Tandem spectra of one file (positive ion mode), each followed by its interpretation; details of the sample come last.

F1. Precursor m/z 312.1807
73.0478;5
79.0817;5
93.0337;11 [C6H5O+]
114.0551;11 [C5H8NO2+]
230.1551;10 [C15H20NO+]
231.1389;22 [C15H19O2+]
266.1755;36 [C15H24NO3+]
312.1805;100 [C16H26NO5+ (precursor)]
ID: Best ion formula, uncertain: C16H26NO5+. RT 3.0 min.

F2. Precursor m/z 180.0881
56.0499;1 [C3H6N+]
70.0655;1 [C4H8N+]
83.9233;1
84.0805;1 [C5H10N+]
89.0004;1
95.0607;1 [C5H7N2+]
100.0755;1
110.0715;3 [C5H8N3+]
112.0403;1
112.0871;1 [C5H10N3+]
113.0456;1
124.0507;4 [C5H6N3O+]
125.0348;5
134.0963;1
135.0665;9 [C6H7N4+]
137.0464;1 [C5H5N4O+]
138.0665;5 [C6H8N3O+]
139.0614;4 [C5H7N4O+]
149.0462;14 [C6H5N4O+]
151.0617;12 [C6H7N4O+]
152.0571;6 [C5H6N5O+]
152.0936;5 [C6H10N5+]
156.9697;1
163.0614;4 [C7H7N4O+]
165.0648;5 [C6H7N5O+•]
174.9855;2
180.0881;100 [C7H10N5O+ (precursor)]
ID: Likely formula C7H9N5O ([M+H]+, ion C7H10N5O+). RT 0.5 min.

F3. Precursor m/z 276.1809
60.0813;5 [C3H10N+]
67.8882;5
85.0286;100 [C4H5O2+]
100.0943;6
180.8887;10
197.8915;12
208.8829;13
215.9019;27
253.8811;39
276.1805;57 [C13H26NO5+ (precursor)]
ID: [M+H]+ of CAR 6:0;O, C13H25NO5 (rule-based lipid annotation). RT 1.0 min.

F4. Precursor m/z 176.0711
70.0653;4
125.0026;8
128.9509;12
130.0653;100 [C9H8N+]
132.0446;6 [C8H6NO+]
135.0442;5 [C8H7O2+]
146.9629;4
148.0756;18 [C9H10NO+]
158.0599;24 [C10H8NO+]
176.0713;20 [C10H10NO2+ (precursor)]
ID: Likely formula C10H9NO2 ([M+H]+, ion C10H10NO2+). RT 2.4 min.

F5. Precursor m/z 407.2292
70.0655;96 [C4H8N+]
98.0600;41 [C5H8NO+]
102.1196;4
104.1070;6 [C5H14NO+]
116.0707;10 [C5H10NO2+]
120.0807;7 [C8H10N+]
126.0551;60 [C6H8NO2+]
156.8332;4
167.1165;6
195.1128;26 [C10H15N2O2+]
213.1237;100 [C10H17N2O3+]
213.9326;5
310.1758;48 [C15H24N3O4+]
407.2294;47 [C20H31N4O5+ (precursor)]
ID: Likely formula C20H30N4O5 ([M+H]+, ion C20H31N4O5+). RT 0.5 min.
Ranked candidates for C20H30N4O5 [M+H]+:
  O=C(O)C1CCCN1C(=O)C1CCCN1C(=O)C1CCCN1C(=O)C1CCCN1 (in silico) 0.22
  O=C(OC(=O)C1CCCN1C(=O)C1CCCN1)C1CCCN1C(=O)C1CCCN1 0.04
  something else 0.74

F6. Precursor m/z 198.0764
74.0968;6
86.0523;4
92.0495;7 [C6H6N+]
120.0449;8 [C7H6NO+]
138.0557;19 [C7H8NO2+]
152.0706;100 [C8H10NO2+]
153.0737;5
166.0504;8 [C8H8NO3+]
174.9858;18
180.0667;27 [C9H10NO3+]
198.0768;8 [C9H12NO4+ (precursor)]
ID: Likely formula C9H11NO4 ([M+H]+, ion C9H12NO4+). RT 1.9 min.

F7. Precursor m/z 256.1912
194.1543;100 [C12H20NO+]
195.1581;6
196.1698;17 [C12H22NO+]
238.1804;4 [C14H24NO2+]
256.1910;65 [C14H26NO3+ (precursor)]
ID: Formula C14H25NO3 ([M+H]+), rings plus double bonds: 3. No structure assigned. RT 2.1 min.

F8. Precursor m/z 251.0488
88.0396;41 [C3H6NO2+]
112.9112;5
120.0448;46 [C7H6NO+]
147.0553;100 [C8H7N2O+]
150.8233;5
164.0158;6 [C8H6NOS+]
178.0324;10 [C9H8NOS+]
205.0435;9 [C10H9N2OS+]
226.9557;6
232.9278;6
251.0499;25 [C11H11N2O3S+ (precursor)]
ID: Likely formula C11H10N2O3S ([M+H]+, ion C11H11N2O3S+). RT 1.6 min.
Ranked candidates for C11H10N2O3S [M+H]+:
  O=C(O)C1CSC2(N1)C(=O)Nc1ccccc12 0.26
  O=C(O)C1CSC2Nc3ccccc3C(=O)N21 (in silico) 0.09
  something else 0.65

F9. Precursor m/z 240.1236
65.9128;5
69.0899;4
84.0811;4 [C5H10N+]
108.0444;8 [C6H6NO+]
125.0475;45 [C6H7NO2+•]
126.0553;4 [C6H8NO2+]
166.1226;9 [C10H16NO+]
176.1072;6 [C11H14NO+]
181.0465;7
194.1182;100 [C11H16NO2+]
196.0980;5 [C10H14NO3+]
212.1286;25 [C11H18NO3+]
240.1234;80 [C12H18NO4+ (precursor)]
ID: Likely formula C12H17NO4 ([M+H]+, ion C12H18NO4+). Likely class: Carboxylic acids and derivatives. RT 3.0 min.
Ranked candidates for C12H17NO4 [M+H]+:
  CC(C)CC(Nc1ccc(O)c(O)c1)C(=O)O (in silico) 0.16
  something else 0.84

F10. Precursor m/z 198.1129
57.0340;10 [C3H5O+]
70.0656;7 [C4H8N+]
74.0967;10 [C4H12N+]
129.9985;5
142.0867;89 [C7H12NO2+]
152.1073;42 [C9H14NO+]
174.9850;12
198.1128;100 [C10H16NO3+ (precursor)]
ID: Ion formula C10H16NO3+; adduct and structure open. RT 2.4 min.

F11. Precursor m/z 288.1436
60.0813;21 [C3H10N+]
70.0655;10 [C4H8N+]
72.0812;6 [C4H10N+]
84.8836;5
85.0286;100 [C4H5O2+]
86.0963;7 [C5H12N+]
98.0972;5 [C6H12N+]
105.0260;5
109.0286;29 [C6H5O2+]
114.0549;9 [C5H8NO2+]
127.0391;40 [C6H7O3+]
130.0501;6 [C5H8NO3+]
139.1182;5
140.0700;5 [C7H10NO2+]
172.9529;7
183.1528;5
229.0713;26 [C10H13O6+]
270.1432;5
288.1447;70 [C13H22NO6+ (precursor)]
ID: Ion formula C13H22NO6+; adduct and structure open. Likely class: Fatty Acyls. RT 0.4 min.

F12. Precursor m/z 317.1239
59.9732;4
75.9948;5
159.0925;6 [C10H11N2+]
194.0614;6
212.9459;6
214.1001;6
228.1140;9 [C13H14N3O+]
274.1184;9 [C14H16N3O3+]
285.0981;13 [C14H13N4O3+]
299.1136;100 [C15H15N4O3+]
ID: Likely formula C15H16N4O4 ([M+H]+, ion C15H17N4O4+). Likely class: Pteridines and derivatives. RT 3.0 min.

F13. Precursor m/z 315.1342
64.0501;4
70.0659;6 [C4H8N+]
81.0705;25 [C6H9+]
82.0656;6 [C5H8N+]
96.0810;8 [C6H10N+]
97.0651;7 [C6H9O+]
99.0806;33 [C6H11O+]
106.0659;6 [C7H8N+]
108.0812;9 [C7H10N+]
112.0767;7 [C6H10NO+]
124.0760;7 [C7H10NO+]
128.0712;6 [C6H10NO2+]
130.0654;10 [C9H8N+]
132.0124;5
138.0916;28 [C8H12NO+]
146.0609;9 [C9H8NO+]
152.0713;7 [C8H10NO2+]
158.0610;26 [C10H8NO+]
160.0766;26 [C10H10NO+]
170.0815;90 [C8H12NO3+]
255.1139;6 [C15H15N2O2+]
269.1295;9 [C16H17N2O2+]
297.1233;10 [C17H17N2O3+]
315.1343;100 [C17H19N2O4+ (precursor)]
ID: Likely formula C17H18N2O4 ([M+H]+, ion C17H19N2O4+). RT 2.9 min.

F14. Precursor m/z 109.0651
53.0392;9 [C4H5+]
67.0548;13 [C5H7+]
72.9375;26
77.9990;8
79.0546;49 [C6H7+]
81.0339;19 [C5H5O+]
81.0702;51 [C6H9+]
86.0068;3
87.0043;38
90.9479;14
91.0544;2 [C7H7+]
91.9135;3
94.0417;3
96.0094;4
109.0650;100 [C7H9O+ (precursor)]
ID: Likely formula C7H8O ([M+H]+, ion C7H9O+). RT 2.1 min.
Ranked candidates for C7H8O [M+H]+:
  2-Allylfuran, C=CCc1ccco1 0.06
  3-prop-2-enylfuran, C=CCc1ccoc1 0.04
  something else 0.90

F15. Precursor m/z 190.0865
130.0652;100 [C9H8N+]
158.0602;49 [C10H8NO+]
172.9525;8
190.0864;49 [C11H12NO2+ (precursor)]
ID: Ion formula C11H12NO2+; adduct and structure open. RT 0.8 min.
Ranked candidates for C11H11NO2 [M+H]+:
  1-(1H-indol-3-yl)-2-methoxyethanone, COCC(=O)c1c[nH]c2ccccc12 0.07
  Methyl 2-(1H-indol-2-yl)acetate, COC(=O)Cc1cc2ccccc2[nH]1 0.03
  something else 0.90

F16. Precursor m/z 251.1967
84.0813;5 [C5H10N+]
102.0916;5 [C5H12NO+]
122.0179;5
126.0223;7
134.1178;100 [C6H16NO2+]
154.0470;6
188.9254;8
ID: Ion formula C11H27N2O4+; adduct and structure open. RT 0.3 min.
Ranked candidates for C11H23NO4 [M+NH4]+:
  tert-butyl N,N-bis(2-methoxyethyl)carbamate, COCCN(CCOC)C(=O)OC(C)(C)C 0.31
  something else 0.69

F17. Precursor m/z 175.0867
60.0562;39
70.0655;51 [C4H8N+]
72.0447;4 [C3H6NO+]
94.0653;5 [C6H8N+]
112.0867;5
116.0706;32
130.0652;52 [C9H8N+]
130.0974;12
132.0445;47 [C8H6NO+]
157.0763;29 [C10H9N2+]
158.0603;100 [C10H8NO+]
158.0924;9
159.0637;4
175.0869;32 [C10H11N2O+ (precursor)]
ID: Ion formula C10H11N2O+; adduct and structure open. RT 0.5 min.

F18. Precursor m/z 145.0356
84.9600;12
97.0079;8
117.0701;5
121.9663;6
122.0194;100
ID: Not annotated. RT 2.5 min.

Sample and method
Organism: Mus musculus
Mass spectrometer: Q Exactive
Study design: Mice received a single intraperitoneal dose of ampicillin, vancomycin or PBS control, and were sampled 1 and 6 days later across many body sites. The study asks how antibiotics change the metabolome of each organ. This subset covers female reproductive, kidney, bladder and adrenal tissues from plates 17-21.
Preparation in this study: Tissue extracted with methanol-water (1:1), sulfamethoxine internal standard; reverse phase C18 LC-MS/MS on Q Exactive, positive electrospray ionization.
Sample metadata: extract: methanol-water (1:1); sex: female; material: kidney; method: C18 reverse phase, positive ESI, Q Exactive
Dataset: ABX 3D Mouse Plates 17-21
